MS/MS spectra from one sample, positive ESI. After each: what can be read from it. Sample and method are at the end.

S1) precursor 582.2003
#1 52.0674  16
#2 141.1171  20
#3 185.0417  32 "C6H10NaO5+"
#4 208.0575  24 "C8H11NNaO4+"
#5 226.0683  85 "C8H13NNaO5+"
#6 379.1201  471 "C13H24NaO11+"
#7 388.1207  125 "C14H23NNaO10+"
#8 479.8017  22
#9 582.2001  1000 "C21H37NNaO16+ precursor"
What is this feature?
Likely formula C21H37NO16 ([M+Na]+, ion C21H37NNaO16+). Likely class: Organooxygen compounds. It comes off at 0.3 min.

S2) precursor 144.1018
#1 58.0655  13
#2 69.0337  17
#3 70.0654  41 "C4H8N+"
#4 84.0445  15
#5 84.0808  75 "C5H10N+"
#6 84.9597  20
#7 85.0285  18
#8 98.0601  45 "C5H8NO+"
#9 98.0964  495 "C6H12N+"
#10 99.0439  20 "C5H7O2+"
#11 99.0995  14
#12 113.0294  55
#13 126.0370  71
#14 144.1017  1000 "C7H14NO2+ precursor"
Which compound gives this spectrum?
Composition C7H14NO2+; not identified further. It comes off at 0.3 min.

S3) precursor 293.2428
#1 70.0653  38
#2 84.0807  132 "C5H10N+"
#3 88.0392  21
#4 102.0912  292 "C5H12NO+"
#5 112.0756  20
#6 130.0862  61 "C6H12NO2+"
#7 142.1227  82 "C8H16NO+"
#8 160.1330  1000 "C8H18NO2+"
#9 161.1365  34
#10 247.1556  28
#11 276.1433  33
#12 293.2431  112 "C14H33N2O4+ precursor"
What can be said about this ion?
Best structure, with high confidence: Edetol, CC(O)CN(CCN(CC(C)O)CC(C)O)CC(C)O (C14H32N2O4, [M+H]+). Likely class: Organonitrogen compounds. It comes off at 0.4 min.
Possible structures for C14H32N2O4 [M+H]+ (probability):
  91% Edetol, CC(O)CN(CCN(CC(C)O)CC(C)O)CC(C)O
  9% something else

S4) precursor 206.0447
#1 60.0056  41
#2 85.0569  48
#3 132.8795  54
#4 143.1427  54
#5 156.8395  59
#6 178.0494  693 "C9H8NO3+"
#7 206.0441  1000 "C10H8NO4+ precursor"
Best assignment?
Likely formula C10H7NO4 ([M+H]+, ion C10H8NO4+). It comes off at 1.1 min.
Possible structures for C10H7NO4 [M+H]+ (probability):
  49% xanthurenic acid, O=C(O)c1cc(O)c2cccc(O)c2n1
  4% 8,9-dihydro-7H-furo[3,4-g]indolizine-1,3,5-trione, O=C1OC(=O)c2c1cc(=O)n1c2CCC1
  47% something else

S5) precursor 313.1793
#1 81.0700  95 "C6H9+"
#2 105.0699  216 "C8H9+"
#3 123.0437  74
#4 169.1011  69 "C13H13+"
#5 173.0960  66
#6 175.1113  65 "C12H15O+"
#7 183.1169  61 "C14H15+"
#8 225.1636  196 "C17H21+"
#9 231.1010  61
#10 249.1633  185 "C19H21+"
#11 257.1164  69 "C16H17O3+"
#12 267.1740  289 "C19H23O+"
#13 295.1697  190 "C20H23O2+"
#14 313.1789  1000 "C20H25O3+ precursor"
Which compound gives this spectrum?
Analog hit: 7-hydroxy-1,4a-dimethyl-9-oxo-7-propan-2-yl-2,3,4,4b,5,6,10,10a-octahydrophenanthrene-1-carboxylic acid | CC(C)C1(O)C=C2C(=O)CC3C(C)(C(=O)O)CCCC3(C)C2CC1 | [M+H-H2O]+ | delta -4.0313 | -H4. That gives C20H25O3+. Treat the relationship as a lead only. It comes off at 2.8 min.

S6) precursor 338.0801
#1 58.0656  86 "C3H8N+"
#2 83.0605  624 "C4H7N2+"
#3 84.0807  95 "C5H10N+"
#4 101.0707  1000 "C4H9N2O+"
#5 127.0499  318 "C5H7N2O2+"
#6 137.0452  68 "C4H9O5+"
#7 147.1164  69 "C11H15+"
#8 153.0003  225 "C7H5O2S+"
#9 168.9947  105 "C7H5O3S+"
#10 210.0223  394 "C9H8NO3S+"
#11 220.1325  75
#12 256.0273  91 "C10H10NO5S+"
#13 320.0700  214 "C14H14N3O4S+"
#14 338.0789  639 "C14H16N3O5S+ precursor"
Identity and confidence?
Likely formula C14H15N3O5S ([M+H]+, ion C14H16N3O5S+). Likely class: Benzothiazines. It comes off at 3.1 min.

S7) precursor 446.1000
#1 55.8946  26
#2 70.0653  49 "C4H8N+"
#3 76.0701  32
#4 86.0962  60
#5 87.0314  47
#6 110.0711  31
#7 156.0769  46
#8 170.0720  38
#9 175.0474  116
#10 177.0463  301
#11 205.0414  1000
#12 225.0500  37
#13 253.0446  304
#14 428.0929  216 "C18H12F2N7O4+"
Identity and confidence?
Formula only (level 4): ion C18H14F2N7O5+; adduct uncertain. It comes off at 3.2 min.

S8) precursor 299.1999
#1 107.0491  1000 "C7H7O+"
#2 107.0855  70 "C8H11+"
#3 119.0856  79 "C9H11+"
#4 145.1011  125 "C11H13+"
#5 159.1166  76 "C12H15+"
#6 171.1162  148 "C13H15+"
#7 197.1320  70 "C15H17+"
#8 239.0696  140
#9 253.0851  234
#10 253.1955  248 "C19H25+"
#11 281.0805  151
#12 281.1900  84 "C20H25O+"
#13 281.2238  69
#14 299.1996  570 "C20H27O2+ precursor"
Best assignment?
Composition C20H27O2+; not identified further. It comes off at 3.6 min.
Possible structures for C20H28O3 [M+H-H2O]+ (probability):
  20% CC(C)(O)c1ccc2c(c1)CCC1C(C)(C(=O)O)CCCC21C
  80% something else

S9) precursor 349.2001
#1 81.0698  94 "C6H9+"
#2 95.0852  72 "C7H11+"
#3 105.0701  158 "C8H9+"
#4 107.0861  133 "C8H11+"
#5 113.0167  97
#6 119.0860  83 "C9H11+"
#7 121.1007  75 "C9H13+"
#8 239.1791  134 "C18H23+"
#9 257.1895  326 "C18H25O+"
#10 285.1848  402 "C19H25O2+"
#11 303.1946  663 "C19H27O3+"
#12 331.1907  319 "C20H27O4+"
#13 332.1947  73
#14 349.1999  1000 "C20H29O5+ precursor"
What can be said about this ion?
Likely formula C20H28O5 ([M+H]+, ion C20H29O5+). It comes off at 3.9 min.
Possible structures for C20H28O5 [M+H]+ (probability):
  14% Gibberellin A53, C=C1CC23CC1(O)CCC2C1(C)CCCC(C)(C(=O)O)C1C3C(=O)O
  9% C=C1C(=O)OC23CCC4C(C)(C(=O)O)CCCC4(C)C2CCC1(O)C3
  77% something else

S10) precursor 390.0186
#1 81.0700  89 "C6H9+"
#2 86.0603  72 "C4H8NO+"
#3 95.0854  102
#4 104.0708  490
#5 153.0092  1000 "C4H6N2NaOS+"
#6 159.1172  73
#7 211.1476  74
#8 259.9979  606 "C10H7NNaO4S+"
#9 278.0088  210 "C10H9NNaO5S+"
#10 353.2468  397
#11 354.2509  103
#12 371.2589  234
#13 372.2624  81
#14 390.0198  116 "C14H13N3NaO5S2+ precursor"
Annotation?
Likely formula C14H13N3O5S2 ([M+Na]+, ion C14H13N3NaO5S2+). Likely class: Benzothiazines. It comes off at 4.0 min.
Possible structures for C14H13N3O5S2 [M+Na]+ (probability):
  48% 5'-hydroxymethyl-5'-desmethylmeloxicam, CN1C(C(=O)Nc2ncc(CO)s2)=C(O)c2ccccc2S1(=O)=O
  7% Cc1cnc(N(O)C(=O)C2=C(O)c3ccccc3S(=O)(=O)N2C)s1
  3% Cc1cnc(NOC(=O)C2=C(O)c3ccccc3S(=O)(=O)N2C)s1
  42% something else

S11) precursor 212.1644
#1 67.0546  182 "C5H7+"
#2 69.0702  335 "C5H9+"
#3 81.0700  315 "C6H9+"
#4 83.0856  444 "C6H11+"
#5 93.0699  257 "C7H9+"
#6 95.0857  168 "C7H11+"
#7 97.0649  176 "C6H9O+"
#8 107.0854  270 "C8H11+"
#9 109.1012  133 "C8H13+"
#10 121.1012  176 "C9H13+"
#11 149.1324  674 "C11H17+"
#12 166.1590  1000 "C11H20N+"
#13 167.1429  201 "C11H19O+"
#14 212.1646  807 "C12H22NO2+ precursor"
Annotation?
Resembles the [M+H-H2O]+ spectrum of Dodecanedioic acid (O=C(O)CCCCCCCCCCC(=O)O, m/z 213.1485); the precursor differs by +HN -O. That gives C12H22NO2+. The scaffold is a hypothesis. It comes off at 4.0 min.

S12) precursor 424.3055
#1 95.0855  71 "C7H11+"
#2 96.0444  50
#3 107.0856  48 "C8H11+"
#4 135.1168  50 "C10H15+"
#5 145.1016  61 "C11H13+"
#6 147.1169  50 "C11H15+"
#7 159.1173  59 "C12H15+"
#8 173.1324  58 "C13H17+"
#9 300.1810  86 "C15H26NO5+"
#10 335.2381  114 "C24H31O+"
#11 353.2469  417 "C24H33O2+"
#12 354.2516  67
#13 371.2581  1000 "C24H35O3+"
#14 372.2608  137
Identity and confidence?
Composition C24H42NO5+; not identified further. Likely class: Steroids and steroid derivatives. It comes off at 4.2 min.

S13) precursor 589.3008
#1 122.0269  155
#2 132.0810  40
#3 134.0962  42 "C9H12N+"
#4 180.1015  125 "C10H14NO2+"
#5 297.1228  981 "C17H17N2O3+"
#6 298.1266  113
#7 299.1382  137 "C17H19N2O3+"
#8 303.1719  30
#9 464.2184  1000 "C26H30N3O5+"
#10 465.2215  143
#11 509.6638  36
#12 541.0255  33
#13 546.2548  30
#14 589.3011  227 "C33H41N4O6+ precursor"
Which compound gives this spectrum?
Likely formula C33H40N4O6 ([M+H]+, ion C33H41N4O6+). Likely class: Tetrapyrroles and derivatives. It comes off at 4.3 min.
Possible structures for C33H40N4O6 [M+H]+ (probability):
  30% CCC1=C(C)C(C=c2[nH]c(=Cc3[nH]c(CC4NC(=O)C(C)=C4CC)c(C)c3CCC(=O)O)c(CCC(=O)O)c2C)=NC1=O
  70% something else

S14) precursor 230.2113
#1 57.0703  286 "C4H9+"
#2 69.0702  657 "C5H9+"
#3 81.0700  444 "C6H9+"
#4 83.0857  621 "C6H11+"
#5 95.0856  587 "C7H11+"
#6 97.0648  318 "C6H9O+"
#7 97.1012  498 "C7H13+"
#8 107.0857  273 "C8H11+"
#9 111.0803  266 "C7H11O+"
#10 111.1167  245 "C8H15+"
#11 121.1008  441 "C9H13+"
#12 135.1168  352 "C10H15+"
#13 177.1638  1000 "C13H21+"
#14 195.1743  590 "C13H23O+"
What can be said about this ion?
Composition C13H28NO2+; not identified further. Likely class: Fatty Acyls. It comes off at 4.4 min.

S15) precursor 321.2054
#1 55.0546  80 "C4H7+"
#2 67.0545  74 "C5H7+"
#3 81.0700  98 "C6H9+"
#4 91.0542  123 "C7H7+"
#5 95.0854  100 "C7H11+"
#6 107.0859  71 "C8H11+"
#7 137.0597  1000 "C8H9O2+"
#8 151.1132  74
#9 163.0754  282 "C10H11O2+"
#10 177.0911  361 "C11H13O2+"
#11 222.1864  113
#12 289.1795  322 "C18H25O3+"
#13 303.2318  94
#14 321.2025  107 "C19H29O4+ precursor"
Which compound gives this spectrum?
Composition C19H29O4+; not identified further. It comes off at 4.5 min.

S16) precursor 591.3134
#1 88.9045  32
#2 139.0365  85 "C5H8NaO3+"
#3 157.9688  39
#4 180.1014  55
#5 183.0265  196 "C6H8NaO5+"
#6 201.0373  66 "C6H10NaO6+"
#7 248.0902  36
#8 322.1264  39
#9 341.0219  41
#10 413.2654  1000 "C24H38NaO4+"
#11 414.2720  170 "C24H39NaO4+•"
#12 431.2770  42
#13 580.1745  40
#14 591.3108  183 "C30H48NaO10+ precursor"
What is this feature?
Likely formula C30H48O10 ([M+Na]+, ion C30H48NaO10+). Likely class: Steroids and steroid derivatives. It comes off at 4.8 min.

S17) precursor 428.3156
#1 57.0703  35 "C4H9+"
#2 69.0703  54 "C5H9+"
#3 72.0810  551 "C4H10N+"
#4 81.0701  17
#5 91.0542  316 "C7H7+"
#6 95.0856  52 "C7H11+"
#7 109.1013  39 "C8H13+"
#8 111.1168  20
#9 116.1073  49 "C6H14NO+"
#10 161.1329  18
#11 173.1320  18
#12 300.1967  22 "C19H26NO2+"
#13 336.2527  140 "C20H34NO3+"
#14 428.3159  1000 "C27H42NO3+ precursor"
What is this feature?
Composition C27H42NO3+; not identified further. It comes off at 4.8 min.

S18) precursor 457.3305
#1 95.0857  168 "C7H11+"
#2 107.0858  163 "C8H11+"
#3 109.1015  159 "C8H13+"
#4 119.0859  235 "C9H11+"
#5 121.1013  242 "C9H13+"
#6 133.1013  171 "C10H13+"
#7 135.1172  171 "C10H15+"
#8 145.1017  190 "C11H13+"
#9 147.1171  170 "C11H15+"
#10 149.0959  1000 "C10H13O+"
#11 173.1332  223 "C13H17+"
#12 175.1486  179 "C13H19+"
#13 201.1643  138
#14 457.3324  165 "C29H45O4+ precursor"
Best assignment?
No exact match. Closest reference: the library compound, COC(=O)C1(C)CCC2(C)CCC3(C)C(=C2C1)CC(=O)C1C2(C)CCC(=O)C(C)(C)C2CCC13C ([M+H]+ 483.3469), shifted by -26.0157 (-C2H2). That gives C29H44O4 ([M+H]+). Suggests C2H2 fewer. The link is tentative. It comes off at 4.9 min.

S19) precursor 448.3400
#1 95.0853  103 "C7H11+"
#2 107.0854  99 "C8H11+"
#3 109.1011  101 "C8H13+"
#4 147.1163  145 "C11H15+"
#5 159.1166  307 "C12H15+"
#6 161.1322  102 "C12H17+"
#7 173.1326  98 "C13H17+"
#8 253.1954  478
#9 269.1888  123
#10 271.2051  867 "C19H27O+"
#11 272.2090  142
#12 289.2146  411
#13 395.2942  514 "C27H39O2+"
#14 413.3038  1000 "C27H41O3+"
What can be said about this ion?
Likely formula C27H42O4 ([M+NH4]+, ion C27H46NO4+). Likely class: Steroids and steroid derivatives. It comes off at 4.9 min.

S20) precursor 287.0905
#1 119.0489  69 "C8H7O+"
#2 123.0437  34 "C7H7O2+"
#3 147.0439  660 "C9H7O2+"
#4 148.0475  27
#5 167.0338  945 "C8H7O4+"
#6 168.0375  28
#7 185.0443  40
#8 245.0782  113
#9 246.0816  34
#10 287.0908  1000 "C16H15O5+ precursor"
What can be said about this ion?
[M+H]+, C16H14O5, COc1cc(O)c2c(c1)OC(c1ccc(O)cc1)CC2=O, Sakuranetin [level 2]. Class: Flavonoids. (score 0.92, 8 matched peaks). It comes off at 5.0 min.

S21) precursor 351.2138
#1 69.0700  51 "C5H9+"
#2 81.0698  145 "C6H9+"
#3 95.0851  71 "C7H11+"
#4 107.0852  64 "C8H11+"
#5 109.1011  50 "C8H13+"
#6 127.8844  39
#7 147.1159  39 "C11H15+"
#8 149.1326  53 "C11H17+"
#9 175.1481  46 "C13H19+"
#10 190.1580  41
#11 238.1444  42
#12 323.0901  52
#13 333.2039  39 "C18H30NaO4+"
#14 351.2145  1000 "C18H32NaO5+ precursor"
What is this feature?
Composition C18H32NaO5+; not identified further. Another ion of the same compound would help confirm this. It comes off at 5.2 min.

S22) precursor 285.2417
#1 55.0547  76 "C4H7+"
#2 57.0339  285 "C3H5O+"
#3 57.0703  535 "C4H9+"
#4 67.0545  184 "C5H7+"
#5 69.0702  275 "C5H9+"
#6 71.0857  602 "C5H11+"
#7 81.0700  243 "C6H9+"
#8 83.0855  85 "C6H11+"
#9 85.1012  331 "C6H13+"
#10 95.0854  504 "C7H11+"
#11 109.1009  220 "C8H13+"
#12 111.1164  71 "C8H15+"
#13 123.1172  90 "C9H15+"
#14 285.2422  1000 "C17H33O3+ precursor"
Identity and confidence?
Composition C17H33O3+; not identified further. Likely class: Glycerolipids. It comes off at 5.5 min.

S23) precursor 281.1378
#1 57.0340  170 "C3H5O+"
#2 61.0288  151 "C2H5O2+"
#3 69.0338  419 "C4H5O+"
#4 81.0704  87 "C6H9+"
#5 83.0493  123 "C5H7O+"
#6 85.0284  151 "C4H5O2+"
#7 91.0391  96 "C3H7O3+"
#8 95.0856  61 "C7H11+"
#9 107.0854  625 "C8H11+"
#10 111.0440  96 "C6H7O2+"
#11 119.0853  108 "C9H11+"
#12 129.0543  96 "C6H9O3+"
#13 135.0802  1000 "C9H11O+"
#14 147.0654  69 "C6H11O4+"
What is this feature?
Composition C15H21O5+; not identified further. It comes off at 5.5 min.
Possible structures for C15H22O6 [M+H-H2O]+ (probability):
  27% Cc1ccc(C2OC(CO)C(O)C(C(O)CO)O2)cc1C
  9% Cc1ccc(C2OCC(O)C(C(O)C(O)CO)O2)cc1C
  7% Cc1ccc(C2OCC(O)C(C(O)C(O)CO)O2)c(C)c1
  57% something else

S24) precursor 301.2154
#1 57.0704  137 "C4H9+"
#2 81.0701  134 "C6H9+"
#3 85.1009  89 "C6H13+"
#4 95.0855  137 "C7H11+"
#5 107.0854  268 "C8H11+"
#6 109.1011  135 "C8H13+"
#7 133.1011  134 "C10H13+"
#8 135.1172  107 "C10H15+"
#9 145.1012  112 "C11H13+"
#10 159.1164  91 "C12H15+"
#11 173.1329  146 "C13H17+"
#12 255.2106  325 "C19H27+"
#13 258.1560  152
#14 301.2160  1000 "C20H29O2+ precursor"
Identity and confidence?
Composition C20H29O2+; not identified further. It comes off at 5.8 min.

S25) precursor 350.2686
#1 57.0703  46 "C4H9+"
#2 67.0545  26 "C5H7+"
#3 81.0701  44 "C6H9+"
#4 95.0853  75 "C7H11+"
#5 107.0490  1000 "C7H7O+"
#6 107.0858  39 "C8H11+"
#7 109.1015  47 "C8H13+"
#8 133.0647  220
#9 150.0912  23
#10 151.0753  26 "C9H11O2+"
#11 168.1017  622 "C9H14NO2+"
#12 169.1058  24
#13 332.2590  70 "C21H34NO2+"
#14 350.2712  124 "C21H36NO3+ precursor"
Which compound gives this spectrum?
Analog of 3-hydroxytetradecanoyl 3-methoxytyramine (CCCCCCCCCCCC(O)CC(=O)NCCc1ccc(O)c(OC)c1); mass difference -44.0262, -C2H4O. That gives C21H35NO3 ([M+H]+). The scaffold is a hypothesis. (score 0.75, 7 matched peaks). It comes off at 5.9 min.

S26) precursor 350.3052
#1 67.0545  373 "C5H7+"
#2 69.0701  308 "C5H9+"
#3 81.0699  698 "C6H9+"
#4 83.0856  231 "C6H11+"
#5 93.0699  409 "C7H9+"
#6 95.0855  767 "C7H11+"
#7 107.0855  316 "C8H11+"
#8 109.1012  305 "C8H13+"
#9 121.1009  549 "C9H13+"
#10 135.1168  299 "C10H15+"
#11 149.1326  257 "C11H17+"
#12 315.2680  261 "C22H35O+"
#13 333.2788  1000 "C22H37O2+"
#14 350.3056  282 "C22H40NO2+ precursor"
Identity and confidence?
Composition C22H40NO2+; not identified further. It comes off at 6.0 min.

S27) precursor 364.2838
#1 57.0702  31
#2 81.0698  27
#3 95.0856  24
#4 105.0699  23
#5 107.0490  1000 "C7H7O+"
#6 133.0647  210 "C9H9O+"
#7 150.0905  25
#8 151.0752  69 "C9H11O2+"
#9 159.1175  27
#10 168.1016  647 "C9H14NO2+"
#11 346.2762  68
#12 347.2602  21
#13 364.2839  173 "C22H38NO3+ precursor"
What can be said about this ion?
Likely formula C22H37NO3 ([M+H]+, ion C22H38NO3+). Likely class: Benzene and substituted derivatives. It comes off at 6.3 min.
Possible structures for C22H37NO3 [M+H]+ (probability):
  23% CCCCCCCCCCCCC(=O)NC(CO)Cc1ccc(O)cc1 (in silico)
  77% something else

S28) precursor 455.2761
#1 57.0703  57 "C4H9+"
#2 81.0699  62 "C6H9+"
#3 83.0857  71 "C6H11+"
#4 95.0855  82 "C7H11+"
#5 98.9841  427 "H4O4P+"
#6 109.1011  62 "C8H13+"
#7 121.1011  63 "C9H13+"
#8 145.1012  58 "C11H13+"
#9 155.0102  1000 "C3H8O5P+"
#10 161.1326  59 "C12H17+"
#11 173.0208  106 "C3H10O6P+"
#12 187.1475  72 "C14H19+"
#13 201.1630  80 "C15H21+"
#14 229.0465  76 "C6H14O7P+"
Which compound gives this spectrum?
Composition C21H44O8P+; not identified further. Likely class: Glycerophospholipids. It comes off at 6.3 min.

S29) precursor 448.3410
#1 60.0812  182 "C3H10N+"
#2 67.0546  138 "C5H7+"
#3 69.0702  108 "C5H9+"
#4 81.0700  144 "C6H9+"
#5 85.0284  1000 "C4H5O2+"
#6 93.0698  82 "C7H9+"
#7 95.0853  217 "C7H11+"
#8 107.0855  100 "C8H11+"
#9 121.1012  107 "C9H13+"
#10 136.9999  115
#11 155.0104  156
#12 273.2204  89 "C19H29O+"
#13 313.2740  114 "C19H37O3+"
#14 448.3415  562 "C27H46NO4+ precursor"
Best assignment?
Composition C27H46NO4+; not identified further. Likely class: Fatty Acyls. It comes off at 6.4 min.

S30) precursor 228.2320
#1 67.0546  40 "C5H7+"
#2 95.0853  123 "C7H11+"
#3 155.0105  47
#4 159.1168  38
#5 228.2322  1000 "C14H30NO+ precursor"
Identity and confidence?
Composition C14H30NO+; not identified further. It comes off at 6.6 min.

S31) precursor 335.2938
#1 67.0545  360 "C5H7+"
#2 69.0701  149 "C5H9+"
#3 81.0700  667 "C6H9+"
#4 83.0856  113 "C6H11+"
#5 93.0698  143 "C7H9+"
#6 95.0855  1000 "C7H11+"
#7 97.1012  152 "C7H13+"
#8 107.0850  109 "C8H11+"
#9 109.1011  369 "C8H13+"
#10 119.0850  92 "C9H11+"
#11 121.1007  117 "C9H13+"
#12 123.1167  126 "C9H15+"
#13 135.1167  122 "C10H15+"
#14 335.2972  543 "C22H39O2+ precursor"
What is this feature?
Level 4: C22H39O2+. It comes off at 6.6 min.

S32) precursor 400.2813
#1 55.0548  36 "C4H7+"
#2 57.0703  105 "C4H9+"
#3 81.0699  42 "C6H9+"
#4 83.0855  40 "C6H11+"
#5 93.0698  30 "C7H9+"
#6 95.0852  38 "C7H11+"
#7 107.0856  29 "C8H11+"
#8 109.1010  47 "C8H13+"
#9 119.0859  26 "C9H11+"
#10 147.1163  29 "C11H15+"
#11 161.1326  29 "C12H17+"
#12 197.0800  132
#13 199.0723  42 "C11H12NaO2+"
#14 400.2823  1000 "C23H39NNaO3+ precursor"
Identity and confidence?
Likely formula C23H39NO3 ([M+Na]+, ion C23H39NNaO3+). Likely class: Benzene and substituted derivatives. Another ion of the same compound would help confirm this. It comes off at 6.6 min.

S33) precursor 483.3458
#1 62.0604  60
#2 95.0854  59 "C7H11+"
#3 109.1009  29 "C8H13+"
#4 155.0109  21
#5 161.1323  23 "C12H17+"
#6 173.1322  24 "C13H17+"
#7 187.1473  70 "C14H19+"
#8 191.1794  55 "C14H23+"
#9 203.1799  26 "C15H23+"
#10 215.1807  27
#11 233.1555  22
#12 341.3041  153 "C21H41O3+"
#13 342.3091  113
#14 483.3440  1000 "C31H47O4+ precursor"
What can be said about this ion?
Composition C31H47O4+; not identified further. It comes off at 6.8 min.

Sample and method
Organism: Mus musculus
MS platform: Q Exactive
Preparation in this study: Stool extracted with methanol-water (1:1); LC-MS/MS on Q Exactive, C18 reverse phase column, positive mode, sulfa drug internal standards.
Sleep: ad libitum
Time: surgery
Strain: C57BL/6N
Method: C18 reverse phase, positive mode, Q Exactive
Material: stool
Latitude and longitude as deposited: 42.06 N, 87.67 W
Extract: methanol-water (1:1)
Treatment: BBS (control)
Project: ONR Primary - Stool
Tags: sleep, GNPS, ONR, Stool, Metabolomics
MassIVE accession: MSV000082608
